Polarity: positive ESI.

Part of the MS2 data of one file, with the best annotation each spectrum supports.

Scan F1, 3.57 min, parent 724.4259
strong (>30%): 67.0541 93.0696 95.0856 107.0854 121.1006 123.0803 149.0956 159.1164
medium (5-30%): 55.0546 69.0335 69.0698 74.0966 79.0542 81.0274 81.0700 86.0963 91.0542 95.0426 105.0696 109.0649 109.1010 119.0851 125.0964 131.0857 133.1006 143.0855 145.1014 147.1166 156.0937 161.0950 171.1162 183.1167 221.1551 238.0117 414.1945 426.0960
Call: The ion is C38H62NO12+.
Peaks:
  238.0117 C10H6O7+•
  183.1167 C14H15+
  171.1162 C13H15+
  159.1164 C12H15+
  156.0937 C12H12+•
  149.0956 C10H13O+
  147.1166 C11H15+
  145.1014 C11H13+
  143.0855 C11H11+
  133.1006 C10H13+
  131.0857 C10H11+
  125.0964 C8H13O+
  123.0803 C8H11O+
  121.1006 C9H13+
  119.0851 C9H11+
  109.1010 C8H13+
  109.0649 C7H9O+
  107.0854 C8H11+
  105.0696 C8H9+
  95.0856 C7H11+
  93.0696 C7H9+
  91.0542 C7H7+
  81.0700 C6H9+
  79.0542 C6H7+
  69.0698 C5H9+
  69.0335 C4H5O+
  67.0541 C5H7+
  55.0546 C4H7+

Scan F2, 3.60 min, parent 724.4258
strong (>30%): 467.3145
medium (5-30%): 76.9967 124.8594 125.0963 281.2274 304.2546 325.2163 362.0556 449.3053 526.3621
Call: Ion C38H62NO12+, likely [M+NH4]+ of C38H58O12; structure open.
Peaks:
  467.3145 C30H43O4+
  325.2163 C22H29O2+
  281.2274 C21H29+
  125.0963 C8H13O+

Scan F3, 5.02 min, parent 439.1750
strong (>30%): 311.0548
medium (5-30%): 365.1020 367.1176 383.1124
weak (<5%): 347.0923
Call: The ion is C25H27O7+.
Peaks:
  383.1124 C21H19O7+ loss of C4H8
  367.1176 C21H19O6+ loss of C4H8O
  365.1020 C21H17O6+ loss of C4H10O
  311.0548 C17H11O6+
